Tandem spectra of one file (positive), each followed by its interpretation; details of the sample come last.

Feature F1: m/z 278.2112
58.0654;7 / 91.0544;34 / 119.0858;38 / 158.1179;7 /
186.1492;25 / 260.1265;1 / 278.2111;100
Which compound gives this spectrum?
The ion is C17H28NO2+. Retention 745 s.
Fragment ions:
- 278.2111 precursor
- 186.1492 C10H20NO2+ (C7H8 lost)
- 158.1179 C8H16NO2+ (C9H12 lost)
- 119.0858 C9H11+ (C8H17NO2 lost)
- 91.0544 C7H7+ (C10H21NO2 lost)
- 58.0654 C3H8N+
Possible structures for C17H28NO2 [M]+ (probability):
- C[N+](C)(CCCCCCCC(=O)O)Cc1ccccc1 (in silico), p=0.17
- something else, p=0.83

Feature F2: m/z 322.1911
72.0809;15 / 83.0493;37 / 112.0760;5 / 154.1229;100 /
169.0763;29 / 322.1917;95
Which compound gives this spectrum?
Tentative composition C20H24N3O+. Retention 823 s.
Fragment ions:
- 322.1917 precursor
- 169.0763 C11H9N2+ (C9H15NO lost)
- 154.1229 C9H16NO+ (C11H8N2 lost)
- 112.0760 C6H10NO+
- 83.0493 C5H7O+
- 72.0809 C4H10N+

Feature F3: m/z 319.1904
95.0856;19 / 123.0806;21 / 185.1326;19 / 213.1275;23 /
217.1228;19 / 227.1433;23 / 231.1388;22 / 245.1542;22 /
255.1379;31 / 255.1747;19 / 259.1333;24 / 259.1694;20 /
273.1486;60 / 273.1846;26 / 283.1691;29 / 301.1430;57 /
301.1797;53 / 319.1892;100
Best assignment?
The ion is C19H27O4+. Retention 921 s.
Fragment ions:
- 319.1892 precursor
- 301.1797 C19H25O3+ (H2O lost)
- 283.1691 C19H23O2+ (2 H2O lost)
- 273.1846 C18H25O2+ (CH2O2 lost)
- 273.1486 C17H21O3+ (C2H6O lost)
- 259.1694 C17H23O2+ (C2H4O2 lost)
- 259.1333 C16H19O3+ (C3H8O lost)
- 255.1747 C18H23O+ (CH2O2 + H2O lost)
- 255.1379 C17H19O2+ (C2H8O2 lost)
- 245.1542 C16H21O2+ (C3H6O2 lost)
- 231.1388 C15H19O2+ (C4H8O2 lost)
- 227.1433 C16H19O+ (C3H8O3 lost)
- 217.1228 C14H17O2+ (C5H10O2 lost)
- 213.1275 C15H17O+ (C4H10O3 lost)
- 185.1326 C14H17+ (C5H10O4 lost)
- 123.0806 C8H11O+ (C11H16O3 lost)
- 95.0856 C7H11+

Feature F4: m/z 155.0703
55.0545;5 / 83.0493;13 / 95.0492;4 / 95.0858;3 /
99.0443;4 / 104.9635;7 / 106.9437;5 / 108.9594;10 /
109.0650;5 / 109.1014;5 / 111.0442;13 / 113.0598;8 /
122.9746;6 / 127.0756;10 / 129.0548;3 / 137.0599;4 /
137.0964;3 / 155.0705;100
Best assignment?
The ion is C8H11O3+. Possibly formed in the source. Retention 759 s.
Fragment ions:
- 155.0705 precursor
- 137.0599 C8H9O2+ (H2O lost)
- 129.0548 C6H9O3+ (C2H2 lost)
- 127.0756 C7H11O2+ (CO lost)
- 113.0598 C6H9O2+ (C2H2O lost)
- 111.0442 C6H7O2+ (C2H4O lost)
- 109.0650 C7H9O+ (CH2O2 lost)
- 99.0443 C5H7O2+ (C3H4O lost)
- 95.0492 C6H7O+ (C2H4O2 lost)
- 83.0493 C5H7O+ (C3H4O2 lost)
- 55.0545 C4H7+ (C4H4O3 lost)

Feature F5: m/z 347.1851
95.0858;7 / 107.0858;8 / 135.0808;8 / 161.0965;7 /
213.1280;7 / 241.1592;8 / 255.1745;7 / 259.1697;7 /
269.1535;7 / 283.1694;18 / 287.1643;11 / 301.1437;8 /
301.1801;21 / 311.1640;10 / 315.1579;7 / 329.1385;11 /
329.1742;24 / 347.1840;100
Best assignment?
The ion is C20H27O5+. Retention 957 s.
Fragment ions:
- 347.1840 precursor
- 329.1742 C20H25O4+ (H2O lost)
- 311.1640 C20H23O3+ (2 H2O lost)
- 301.1801 C19H25O3+ (CH2O2 lost)
- 301.1437 C18H21O4+ (C2H6O lost)
- 287.1643 C18H23O3+ (C2H4O2 lost)
- 283.1694 C19H23O2+ (CH2O2 + H2O lost)
- 269.1535 C18H21O2+ (C2H6O3 lost)
- 259.1697 C17H23O2+ (C3H4O3 lost)
- 255.1745 C18H23O+ (C2H4O4 lost)
- 241.1592 C17H21O+ (C3H6O4 lost)
- 213.1280 C15H17O+ (C5H10O4 lost)
- 161.0965 C11H13O+ (C9H14O4 lost)
- 135.0808 C9H11O+
- 107.0858 C8H11+
- 95.0858 C7H11+

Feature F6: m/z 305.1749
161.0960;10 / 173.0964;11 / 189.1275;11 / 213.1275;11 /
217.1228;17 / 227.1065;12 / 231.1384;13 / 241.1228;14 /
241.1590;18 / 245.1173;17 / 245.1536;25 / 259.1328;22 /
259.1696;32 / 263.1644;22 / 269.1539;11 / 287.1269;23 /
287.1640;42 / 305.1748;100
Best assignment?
Level 3: related to the [M+H]+ ion of parthenolide, C=C1C(=O)OC2C1CCC(C)=CCCC1(C)OC21, with +C3H4O (+56.0262 Da). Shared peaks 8, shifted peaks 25. Formula C18H24O4, [M+H]+. The scaffold is a hypothesis. Retention 864 s.
Fragment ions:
- 305.1748 precursor
- 287.1640 C18H23O3+ (H2O lost)
- 269.1539 C18H21O2+ (2 H2O lost)
- 259.1696 C17H23O2+ (CH2O2 lost)
- 259.1328 C16H19O3+ (C2H6O lost)
- 245.1536 C16H21O2+ (C2H4O2 lost)
- 245.1173 C15H17O3+ (C3H8O lost)
- 241.1590 C17H21O+ (CH2O2 + H2O lost)
- 231.1384 C15H19O2+ (C3H6O2 lost)
- 227.1065 C15H15O2+ (C3H10O2 lost)
- 217.1228 C14H17O2+ (C4H8O2 lost)
- 213.1275 C15H17O+ (C3H8O3 lost)
- 189.1275 C13H17O+ (C5H8O3 lost)
- 173.0964 C12H13O+ (C6H12O3 lost)
- 161.0960 C11H13O+ (C7H12O3 lost)

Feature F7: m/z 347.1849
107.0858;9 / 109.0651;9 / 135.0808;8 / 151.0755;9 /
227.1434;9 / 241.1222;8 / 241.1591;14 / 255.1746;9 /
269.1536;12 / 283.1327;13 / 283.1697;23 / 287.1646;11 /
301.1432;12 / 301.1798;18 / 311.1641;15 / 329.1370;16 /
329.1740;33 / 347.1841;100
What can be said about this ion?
The ion is C20H27O5+. Retention 903 s.
Fragment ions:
- 347.1841 precursor
- 329.1740 C20H25O4+ (H2O lost)
- 311.1641 C20H23O3+ (2 H2O lost)
- 301.1798 C19H25O3+ (CH2O2 lost)
- 301.1432 C18H21O4+ (C2H6O lost)
- 287.1646 C18H23O3+ (C2H4O2 lost)
- 283.1697 C19H23O2+ (CH2O2 + H2O lost)
- 283.1327 C18H19O3+ (C2H8O2 lost)
- 269.1536 C18H21O2+ (C2H6O3 lost)
- 255.1746 C18H23O+ (C2H4O4 lost)
- 241.1591 C17H21O+ (C3H6O4 lost)
- 241.1222 C16H17O2+ (C4H10O3 lost)
- 227.1434 C16H19O+ (C4H8O4 lost)
- 151.0755 C9H11O2+ (C11H16O3 lost)
- 135.0808 C9H11O+
- 109.0651 C7H9O+
- 107.0858 C8H11+

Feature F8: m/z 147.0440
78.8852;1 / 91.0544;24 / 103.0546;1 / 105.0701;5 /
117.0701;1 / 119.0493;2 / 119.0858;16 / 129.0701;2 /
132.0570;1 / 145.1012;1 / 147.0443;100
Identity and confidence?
The ion is C9H7O2+. Retention 751 s.
Fragment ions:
- 147.0443 precursor
- 119.0493 C8H7O+ (CO lost)
- 91.0544 C7H7+ (C2O2 lost)

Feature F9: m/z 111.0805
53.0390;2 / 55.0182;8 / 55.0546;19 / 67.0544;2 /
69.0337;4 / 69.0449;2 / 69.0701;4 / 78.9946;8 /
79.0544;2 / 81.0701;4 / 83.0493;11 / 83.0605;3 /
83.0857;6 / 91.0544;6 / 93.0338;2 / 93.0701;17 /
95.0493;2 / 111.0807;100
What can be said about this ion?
The ion is C7H11O+. Retention 834 s.
Fragment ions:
- 111.0807 precursor
- 95.0493 C6H7O+ (CH4 lost)
- 93.0701 C7H9+ (H2O lost)
- 83.0857 C6H11+ (CO lost)
- 83.0493 C5H7O+ (C2H4 lost)
- 81.0701 C6H9+ (CH2O lost)
- 79.0544 C6H7+ (CH4O lost)
- 69.0701 C5H9+ (C2H2O lost)
- 69.0337 C4H5O+ (C3H6 lost)
- 67.0544 C5H7+ (C2H4O lost)
- 55.0546 C4H7+ (C3H4O lost)
- 55.0182 C3H3O+ (C4H8 lost)
- 53.0390 C4H5+ (C3H6O lost)

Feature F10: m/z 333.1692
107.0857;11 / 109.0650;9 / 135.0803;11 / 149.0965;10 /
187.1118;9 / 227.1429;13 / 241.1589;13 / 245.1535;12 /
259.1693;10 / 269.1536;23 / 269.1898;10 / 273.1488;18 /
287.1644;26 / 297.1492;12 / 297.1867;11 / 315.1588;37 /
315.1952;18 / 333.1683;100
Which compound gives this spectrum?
The ion is C19H25O5+. Retention 925 s.
Fragment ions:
- 333.1683 precursor
- 315.1588 C19H23O4+ (H2O lost)
- 297.1492 C19H21O3+ (2 H2O lost)
- 287.1644 C18H23O3+ (CH2O2 lost)
- 273.1488 C17H21O3+ (C2H4O2 lost)
- 269.1536 C18H21O2+ (CH2O2 + H2O lost)
- 259.1693 C17H23O2+ (C2H2O3 lost)
- 245.1535 C16H21O2+ (C3H4O3 lost)
- 241.1589 C17H21O+ (C2H4O4 lost)
- 227.1429 C16H19O+ (C3H6O4 lost)
- 187.1118 C13H15O+ (C6H10O4 lost)
- 149.0965 C10H13O+ (C9H12O4 lost)
- 135.0803 C9H11O+ (C10H14O4 lost)
- 109.0650 C7H9O+
- 107.0857 C8H11+

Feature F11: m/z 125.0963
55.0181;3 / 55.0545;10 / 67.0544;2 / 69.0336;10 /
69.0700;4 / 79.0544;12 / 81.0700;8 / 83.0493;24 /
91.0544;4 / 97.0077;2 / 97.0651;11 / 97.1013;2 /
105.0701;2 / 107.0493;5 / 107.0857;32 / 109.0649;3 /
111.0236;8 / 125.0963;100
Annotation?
The ion is C8H13O+. Retention 836 s.
Fragment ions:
- 125.0963 precursor
- 109.0649 C7H9O+ (CH4 lost)
- 107.0857 C8H11+ (H2O lost)
- 97.1013 C7H13+ (CO lost)
- 97.0651 C6H9O+ (C2H4 lost)
- 91.0544 C7H7+ (CH6O lost)
- 83.0493 C5H7O+ (C3H6 lost)
- 81.0700 C6H9+ (C2H4O lost)
- 79.0544 C6H7+ (C2H6O lost)
- 69.0700 C5H9+ (C3H4O lost)
- 69.0336 C4H5O+ (C4H8 lost)
- 67.0544 C5H7+ (C3H6O lost)
- 55.0545 C4H7+ (C4H6O lost)
- 55.0181 C3H3O+ (C5H10 lost)

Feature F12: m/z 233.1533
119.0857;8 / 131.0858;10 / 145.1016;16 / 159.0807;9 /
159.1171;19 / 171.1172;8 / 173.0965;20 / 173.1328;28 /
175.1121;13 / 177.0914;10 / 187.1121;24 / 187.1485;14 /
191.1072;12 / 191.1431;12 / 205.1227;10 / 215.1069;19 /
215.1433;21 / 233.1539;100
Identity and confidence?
The ion is C15H21O2+. Retention 884 s.
Fragment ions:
- 233.1539 precursor
- 215.1433 C15H19O+ (H2O lost)
- 205.1227 C13H17O2+ (C2H4 lost)
- 191.1431 C13H19O+ (C2H2O lost)
- 191.1072 C12H15O2+ (C3H6 lost)
- 187.1485 C14H19+ (CH2O2 lost)
- 187.1121 C13H15O+ (C2H6O lost)
- 177.0914 C11H13O2+ (C4H8 lost)
- 175.1121 C12H15O+ (C3H6O lost)
- 173.1328 C13H17+ (C2H4O2 lost)
- 173.0965 C12H13O+ (C3H8O lost)
- 171.1172 C13H15+ (C2H6O2 lost)
- 159.1171 C12H15+ (C3H6O2 lost)
- 159.0807 C11H11O+ (C4H10O lost)
- 145.1016 C11H13+ (C4H8O2 lost)
- 131.0858 C10H11+ (C5H10O2 lost)
- 119.0857 C9H11+ (C6H10O2 lost)

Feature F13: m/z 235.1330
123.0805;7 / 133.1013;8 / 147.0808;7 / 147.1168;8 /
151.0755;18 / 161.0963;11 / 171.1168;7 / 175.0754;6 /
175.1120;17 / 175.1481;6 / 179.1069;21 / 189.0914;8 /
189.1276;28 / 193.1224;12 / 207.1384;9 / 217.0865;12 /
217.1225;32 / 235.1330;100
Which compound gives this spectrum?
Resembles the [M+H-H2O]+ spectrum of artemisinin (CC1CCC2C(C)C(=O)OC3OC4(C)CCC1C32OO4, m/z 265.1434); the precursor differs by -CH2O. 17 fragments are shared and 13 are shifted. That gives C14H19O3+. The formula is firmer than the structure. Retention 850 s.
Fragment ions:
- 235.1330 precursor
- 217.1225 C14H17O2+ (H2O lost)
- 207.1384 C13H19O2+ (CO lost)
- 189.1276 C13H17O+ (CH2O2 lost)
- 189.0914 C12H13O2+ (C2H6O lost)
- 179.1069 C11H15O2+ (C3H4O lost)
- 175.1120 C12H15O+ (C2H4O2 lost)
- 171.1168 C13H15+ (CH2O2 + H2O lost)
- 161.0963 C11H13O+ (C3H6O2 lost)
- 151.0755 C9H11O2+ (C5H8O lost)
- 147.1168 C11H15+ (C3H4O3 lost)
- 147.0808 C10H11O+ (C4H8O2 lost)
- 133.1013 C10H13+ (C4H6O3 lost)
- 123.0805 C8H11O+ (C6H8O2 lost)

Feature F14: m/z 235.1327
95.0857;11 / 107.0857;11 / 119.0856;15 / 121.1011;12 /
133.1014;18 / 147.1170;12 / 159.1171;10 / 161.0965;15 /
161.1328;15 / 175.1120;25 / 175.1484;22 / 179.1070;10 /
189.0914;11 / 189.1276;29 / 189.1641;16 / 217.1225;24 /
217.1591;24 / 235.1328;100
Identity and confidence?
The ion is C14H19O3+. Retention 960 s.
Fragment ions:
- 235.1328 precursor
- 217.1225 C14H17O2+ (H2O lost)
- 189.1276 C13H17O+ (CH2O2 lost)
- 189.0914 C12H13O2+ (C2H6O lost)
- 179.1070 C11H15O2+ (C3H4O lost)
- 175.1120 C12H15O+ (C2H4O2 lost)
- 161.1328 C12H17+ (C2H2O3 lost)
- 161.0965 C11H13O+ (C3H6O2 lost)
- 159.1171 C12H15+ (C2H4O3 lost)
- 147.1170 C11H15+ (C3H4O3 lost)
- 133.1014 C10H13+ (C4H6O3 lost)
- 121.1011 C9H13+ (C5H6O3 lost)
- 119.0856 C9H11+ (C5H8O3 lost)
- 107.0857 C8H11+ (C6H8O3 lost)
- 95.0857 C7H11+ (C7H8O3 lost)

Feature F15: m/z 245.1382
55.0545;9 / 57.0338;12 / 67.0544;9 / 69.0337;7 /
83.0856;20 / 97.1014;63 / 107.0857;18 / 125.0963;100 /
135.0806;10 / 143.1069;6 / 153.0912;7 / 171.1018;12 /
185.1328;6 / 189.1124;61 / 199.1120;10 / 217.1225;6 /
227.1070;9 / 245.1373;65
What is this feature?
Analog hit: Diethyl 2-methyl-3-oxosuccinate | CCOC(=O)C(=O)C(C)C(=O)OCC | [M+H]+ | delta +42.0470 | +C3H6. 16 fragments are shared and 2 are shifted. So [M+H]+ of C12H20O5. The link is tentative. Retention 853 s.
Fragment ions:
- 245.1373 precursor
- 189.1124 C9H17O4+ (C3H4O lost)
- 171.1018 C9H15O3+ (C3H6O2 lost)
- 153.0912 C9H13O2+ (C3H8O3 lost)
- 135.0806 C9H11O+ (C3H10O4 lost)
- 125.0963 C8H13O+ (C4H8O4 lost)
- 107.0857 C8H11+ (C4H10O5 lost)
- 97.1014 C7H13+ (C5H8O5 lost)
- 83.0856 C6H11+ (C6H10O5 lost)
- 69.0337 C4H5O+ (C8H16O4 lost)
- 67.0544 C5H7+ (C7H14O5 lost)
- 57.0338 C3H5O+ (C9H16O4 lost)
- 55.0545 C4H7+ (C8H14O5 lost)

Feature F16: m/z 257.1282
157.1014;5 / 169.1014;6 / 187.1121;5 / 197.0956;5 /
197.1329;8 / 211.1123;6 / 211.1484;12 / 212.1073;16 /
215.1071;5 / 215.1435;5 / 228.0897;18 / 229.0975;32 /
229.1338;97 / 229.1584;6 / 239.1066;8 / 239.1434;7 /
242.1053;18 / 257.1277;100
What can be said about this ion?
The ion is C15H17N2O2+. Retention 950 s.
Fragment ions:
- 257.1277 precursor
- 242.1053 C14H14N2O2+•
- 229.1338 C14H17N2O+ (CO lost)
- 229.0975 C13H13N2O2+ (C2H4 lost)
- 228.0897 C13H12N2O2+•
- 215.1071 C14H15O2+ (CH2N2 lost)
- 212.1073 C14H14NO+ (CH3NO lost)
- 197.0956 C14H13O+ (CH4N2O lost)
- 187.1121 C13H15O+ (C2H2N2O lost)
- 169.1014 C13H13+ (C2H4N2O2 lost)
- 157.1014 C12H13+ (C3H4N2O2 lost)

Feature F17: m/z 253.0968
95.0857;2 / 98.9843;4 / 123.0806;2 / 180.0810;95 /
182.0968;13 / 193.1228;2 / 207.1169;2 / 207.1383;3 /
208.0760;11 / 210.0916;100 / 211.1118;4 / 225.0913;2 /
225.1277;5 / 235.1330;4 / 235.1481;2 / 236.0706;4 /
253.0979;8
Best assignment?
Likely formula C15H12N2O2 ([M+H]+, ion C15H13N2O2+). Retention 838 s.
Fragment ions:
- 253.0979 precursor
- 236.0706 C15H10NO2+ (NH3 lost)
- 210.0916 C14H12NO+ (HNCO lost)
- 208.0760 C14H10NO+ (CH3NO lost)
- 182.0968 C13H12N+ (C2HNO2 lost)
- 180.0810 C13H10N+ (C2H3NO2 lost)
Possible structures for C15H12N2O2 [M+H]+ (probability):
- Oxcarbazepine, NC(=O)N1c2ccccc2CC(=O)c2ccccc21, p=0.21
- Carbamazepine-10,11-epoxide, NC(=O)N1c2ccccc2C2OC2c2ccccc21, p=0.07
- NC(=O)N1C2=CC3OC3C=C2C=Cc2ccccc21, p=0.05
- something else, p=0.67

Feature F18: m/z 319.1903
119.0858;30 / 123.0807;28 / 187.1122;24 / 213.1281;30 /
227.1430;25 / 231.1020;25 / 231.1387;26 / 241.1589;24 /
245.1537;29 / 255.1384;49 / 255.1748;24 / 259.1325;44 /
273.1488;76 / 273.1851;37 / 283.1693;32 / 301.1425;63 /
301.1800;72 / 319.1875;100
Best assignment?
The ion is C19H27O4+. Retention 895 s.
Fragment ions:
- 319.1875 precursor
- 301.1800 C19H25O3+ (H2O lost)
- 283.1693 C19H23O2+ (2 H2O lost)
- 273.1851 C18H25O2+ (CH2O2 lost)
- 273.1488 C17H21O3+ (C2H6O lost)
- 259.1325 C16H19O3+ (C3H8O lost)
- 255.1748 C18H23O+ (CH2O2 + H2O lost)
- 255.1384 C17H19O2+ (C2H8O2 lost)
- 245.1537 C16H21O2+ (C3H6O2 lost)
- 241.1589 C17H21O+ (C2H6O3 lost)
- 231.1387 C15H19O2+ (C4H8O2 lost)
- 231.1020 C14H15O3+ (C5H12O lost)
- 227.1430 C16H19O+ (C3H8O3 lost)
- 213.1281 C15H17O+ (C4H10O3 lost)
- 187.1122 C13H15O+ (C6H12O3 lost)
- 123.0807 C8H11O+ (C11H16O3 lost)
- 119.0858 C9H11+

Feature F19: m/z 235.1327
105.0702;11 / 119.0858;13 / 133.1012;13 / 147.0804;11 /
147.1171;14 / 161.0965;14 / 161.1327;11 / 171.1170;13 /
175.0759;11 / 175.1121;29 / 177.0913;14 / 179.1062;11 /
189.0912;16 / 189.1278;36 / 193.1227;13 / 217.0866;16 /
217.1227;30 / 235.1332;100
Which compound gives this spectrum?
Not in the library, but it fragments like Terrecyclic Acid (C=C1C(=O)CC2C3CCC(C(=O)O)C12CC3(C)C) offset by -14.0157 = -CH2. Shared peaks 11, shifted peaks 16. That gives C14H18O3 ([M+H]+). Treat the relationship as a lead only. Retention 828 s.
Fragment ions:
- 235.1332 precursor
- 217.1227 C14H17O2+ (H2O lost)
- 193.1227 C12H17O2+ (C2H2O lost)
- 189.1278 C13H17O+ (CH2O2 lost)
- 177.0913 C11H13O2+ (C3H6O lost)
- 175.1121 C12H15O+ (C2H4O2 lost)
- 175.0759 C11H11O2+ (C3H8O lost)
- 171.1170 C13H15+ (CH2O2 + H2O lost)
- 161.1327 C12H17+ (C2H2O3 lost)
- 161.0965 C11H13O+ (C3H6O2 lost)
- 147.1171 C11H15+ (C3H4O3 lost)
- 147.0804 C10H11O+ (C4H8O2 lost)
- 133.1012 C10H13+ (C4H6O3 lost)
- 119.0858 C9H11+ (C5H8O3 lost)
- 105.0702 C8H9+ (C6H10O3 lost)

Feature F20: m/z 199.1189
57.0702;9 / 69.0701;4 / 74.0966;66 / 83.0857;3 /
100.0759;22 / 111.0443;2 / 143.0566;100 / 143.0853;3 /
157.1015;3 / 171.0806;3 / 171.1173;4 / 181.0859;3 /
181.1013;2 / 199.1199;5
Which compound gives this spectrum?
Likely formula C8H14N4O2 ([M+H]+, ion C8H15N4O2+). Retention 742 s.
Fragment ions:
- 199.1199 precursor
- 143.0566 C4H7N4O2+ (C4H8 lost)
- 100.0759 C5H10NO+ (C3H5N3O lost)
- 74.0966 C4H12N+ (C4H3N3O2 lost)
- 69.0701 C5H9+ (C3H6N4O2 lost)
- 57.0702 C4H9+ (C4H6N4O2 lost)
Possible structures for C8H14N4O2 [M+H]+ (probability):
- Terbuthylazine-TP CSCD648241 (LM6), Cn1c(=O)nc(NC(C)(C)C)[nH]c1=O, p=0.10
- something else, p=0.90

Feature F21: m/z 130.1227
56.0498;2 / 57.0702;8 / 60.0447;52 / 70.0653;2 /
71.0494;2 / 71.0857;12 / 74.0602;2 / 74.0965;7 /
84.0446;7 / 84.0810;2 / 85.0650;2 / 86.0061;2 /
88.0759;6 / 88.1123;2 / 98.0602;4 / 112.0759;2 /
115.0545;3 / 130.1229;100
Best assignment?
Likely formula C7H15NO ([M+H]+, ion C7H16NO+). Retention 828 s.
Fragment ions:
- 130.1229 precursor
- 88.0759 C4H10NO+ (C3H6 lost)
- 85.0650 C5H9O+ (C2H7N lost)
- 74.0965 C4H12N+ (C3H4O lost)
- 71.0857 C5H11+ (C2H5NO lost)
- 70.0653 C4H8N+ (C3H8O lost)
- 60.0447 C2H6NO+ (C5H10 lost)
- 57.0702 C4H9+ (C3H7NO lost)
Possible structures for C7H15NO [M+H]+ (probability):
- N-pentylacetamide, CCCCCNC(C)=O, p=0.07
- N-(3-Methylbutyl)acetamide, CC(=O)NCCC(C)C, p=0.04
- something else, p=0.89

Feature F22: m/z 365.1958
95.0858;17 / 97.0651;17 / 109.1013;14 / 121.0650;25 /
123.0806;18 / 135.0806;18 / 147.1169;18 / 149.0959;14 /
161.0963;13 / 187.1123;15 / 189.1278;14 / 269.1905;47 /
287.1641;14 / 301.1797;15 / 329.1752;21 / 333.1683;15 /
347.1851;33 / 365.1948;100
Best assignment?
Likely formula C20H28O6 ([M+H]+, ion C20H29O6+). Retention 957 s.
Fragment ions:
- 365.1948 precursor
- 347.1851 C20H27O5+ (H2O lost)
- 329.1752 C20H25O4+ (2 H2O lost)
- 301.1797 C19H25O3+ (CH2O2 + H2O lost)
- 287.1641 C18H23O3+ (C2H6O3 lost)
- 269.1905 C19H25O+ (CH4O5 lost)
- 189.1278 C13H17O+ (C7H12O5 lost)
- 187.1123 C13H15O+ (C7H14O5 lost)
- 161.0963 C11H13O+
- 149.0959 C10H13O+
- 147.1169 C11H15+
- 135.0806 C9H11O+
- 123.0806 C8H11O+
- 121.0650 C8H9O+
- 109.1013 C8H13+
- 97.0651 C6H9O+
- 95.0858 C7H11+
Possible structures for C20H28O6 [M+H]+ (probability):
- Amarolide, CC1CC(O)C(=O)C2(C)C1CC1OC(=O)CC3C(C)C(=O)C(O)C2C13C, p=0.16
- CC1=CC(=O)C(O)C2(C)C1CC1OC(=O)C3C(C)C(O)C(O)C2(C)C13C, p=0.04
- CC1CC2OC(=O)C3(C)C(=O)CCC(C)(C23)C12CCC1(COC(O)C1)O2, p=0.04
- something else, p=0.76

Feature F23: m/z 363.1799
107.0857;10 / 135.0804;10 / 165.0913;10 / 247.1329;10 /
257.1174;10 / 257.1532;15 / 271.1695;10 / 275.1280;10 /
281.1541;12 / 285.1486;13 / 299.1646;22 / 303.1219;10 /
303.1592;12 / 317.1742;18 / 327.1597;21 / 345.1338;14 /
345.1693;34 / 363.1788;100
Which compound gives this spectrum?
Likely formula C20H26O6 ([M+H]+, ion C20H27O6+). Retention 887 s.
Fragment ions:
- 363.1788 precursor
- 345.1693 C20H25O5+ (H2O lost)
- 327.1597 C20H23O4+ (2 H2O lost)
- 317.1742 C19H25O4+ (CH2O2 lost)
- 303.1592 C18H23O4+ (C2H4O2 lost)
- 299.1646 C19H23O3+ (CH2O2 + H2O lost)
- 285.1486 C18H21O3+ (C2H6O3 lost)
- 281.1541 C19H21O2+ (CH6O4 lost)
- 275.1280 C16H19O4+ (C4H8O2 lost)
- 271.1695 C18H23O2+ (C2H4O4 lost)
- 257.1532 C17H21O2+ (C3H6O4 lost)
- 257.1174 C16H17O3+ (C4H10O3 lost)
- 247.1329 C15H19O3+ (C5H8O3 lost)
- 165.0913 C10H13O2+ (C10H14O4 lost)
- 135.0804 C9H11O+
- 107.0857 C8H11+

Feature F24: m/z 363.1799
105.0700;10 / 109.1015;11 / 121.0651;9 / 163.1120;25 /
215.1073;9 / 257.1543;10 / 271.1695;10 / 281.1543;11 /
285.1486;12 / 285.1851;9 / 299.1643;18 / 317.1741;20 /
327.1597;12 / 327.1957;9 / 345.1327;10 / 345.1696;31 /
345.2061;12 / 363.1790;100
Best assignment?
Likely formula C20H26O6 ([M+H]+, ion C20H27O6+). Retention 922 s.
Fragment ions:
- 363.1790 precursor
- 345.1696 C20H25O5+ (H2O lost)
- 327.1597 C20H23O4+ (2 H2O lost)
- 317.1741 C19H25O4+ (CH2O2 lost)
- 299.1643 C19H23O3+ (CH2O2 + H2O lost)
- 285.1851 C19H25O2+ (CH2O4 lost)
- 285.1486 C18H21O3+ (C2H6O3 lost)
- 281.1543 C19H21O2+ (CH6O4 lost)
- 271.1695 C18H23O2+ (C2H4O4 lost)
- 257.1543 C17H21O2+ (C3H6O4 lost)
- 215.1073 C14H15O2+ (C6H12O4 lost)
- 163.1120 C11H15O+
- 121.0651 C8H9O+
- 109.1015 C8H13+
- 105.0700 C8H9+

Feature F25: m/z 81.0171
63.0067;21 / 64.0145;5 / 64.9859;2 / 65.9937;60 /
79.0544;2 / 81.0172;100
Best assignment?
Unassigned. Retention 941 s.

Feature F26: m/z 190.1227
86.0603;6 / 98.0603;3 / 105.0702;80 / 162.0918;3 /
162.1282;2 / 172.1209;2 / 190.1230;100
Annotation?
The ion is C12H16NO+. Retention 918 s.
Fragment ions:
- 190.1230 precursor
- 162.0918 C10H12NO+ (C2H4 lost)
- 105.0702 C8H9+ (C4H7NO lost)
- 98.0603 C5H8NO+ (C7H8 lost)
- 86.0603 C4H8NO+ (C8H8 lost)

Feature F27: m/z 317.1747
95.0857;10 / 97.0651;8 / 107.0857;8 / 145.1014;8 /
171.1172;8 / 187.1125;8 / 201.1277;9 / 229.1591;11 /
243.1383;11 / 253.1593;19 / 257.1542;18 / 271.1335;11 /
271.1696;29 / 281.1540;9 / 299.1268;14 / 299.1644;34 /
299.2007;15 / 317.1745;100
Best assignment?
The ion is C19H25O4+. Retention 957 s.
Fragment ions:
- 317.1745 precursor
- 299.1644 C19H23O3+ (H2O lost)
- 281.1540 C19H21O2+ (2 H2O lost)
- 271.1696 C18H23O2+ (CH2O2 lost)
- 271.1335 C17H19O3+ (C2H6O lost)
- 257.1542 C17H21O2+ (C2H4O2 lost)
- 253.1593 C18H21O+ (CH2O2 + H2O lost)
- 243.1383 C16H19O2+ (C3H6O2 lost)
- 229.1591 C16H21O+ (C3H4O3 lost)
- 201.1277 C14H17O+ (C5H8O3 lost)
- 187.1125 C13H15O+ (C6H10O3 lost)
- 171.1172 C13H15+ (C6H10O4 lost)
- 145.1014 C11H13+ (C8H12O4 lost)
- 107.0857 C8H11+
- 97.0651 C6H9O+
- 95.0857 C7H11+

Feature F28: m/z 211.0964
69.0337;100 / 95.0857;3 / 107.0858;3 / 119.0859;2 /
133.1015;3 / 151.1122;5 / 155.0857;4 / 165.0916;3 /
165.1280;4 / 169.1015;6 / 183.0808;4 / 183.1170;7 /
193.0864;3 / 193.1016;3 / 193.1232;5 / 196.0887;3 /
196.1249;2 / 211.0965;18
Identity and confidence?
The ion is C11H15O4+. Retention 932 s.
Fragment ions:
- 211.0965 precursor
- 69.0337 C4H5O+ (C7H10O3 lost)

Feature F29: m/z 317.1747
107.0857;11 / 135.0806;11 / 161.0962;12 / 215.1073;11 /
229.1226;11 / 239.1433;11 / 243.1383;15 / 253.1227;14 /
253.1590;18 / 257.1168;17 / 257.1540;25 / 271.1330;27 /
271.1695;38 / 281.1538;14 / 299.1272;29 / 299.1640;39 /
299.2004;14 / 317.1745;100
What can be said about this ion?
The ion is C19H25O4+. Retention 902 s.
Fragment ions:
- 317.1745 precursor
- 299.1640 C19H23O3+ (H2O lost)
- 281.1538 C19H21O2+ (2 H2O lost)
- 271.1695 C18H23O2+ (CH2O2 lost)
- 271.1330 C17H19O3+ (C2H6O lost)
- 257.1540 C17H21O2+ (C2H4O2 lost)
- 257.1168 C16H17O3+ (C3H8O lost)
- 253.1590 C18H21O+ (CH2O2 + H2O lost)
- 253.1227 C17H17O2+ (C2H8O2 lost)
- 243.1383 C16H19O2+ (C3H6O2 lost)
- 239.1433 C17H19O+ (C2H6O3 lost)
- 229.1226 C15H17O2+ (C4H8O2 lost)
- 215.1073 C14H15O2+ (C5H10O2 lost)
- 161.0962 C11H13O+ (C8H12O3 lost)
- 135.0806 C9H11O+ (C10H14O3 lost)
- 107.0857 C8H11+

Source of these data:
Acquired on: Q Exactive HF
Study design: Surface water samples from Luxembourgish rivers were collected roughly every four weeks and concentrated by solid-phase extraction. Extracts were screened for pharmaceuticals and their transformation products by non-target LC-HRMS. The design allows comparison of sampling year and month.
Material: river surface water
Method: LC-HRMS Q Exactive HF, positive mode
Setting: river, Luxembourg monitoring
Extract: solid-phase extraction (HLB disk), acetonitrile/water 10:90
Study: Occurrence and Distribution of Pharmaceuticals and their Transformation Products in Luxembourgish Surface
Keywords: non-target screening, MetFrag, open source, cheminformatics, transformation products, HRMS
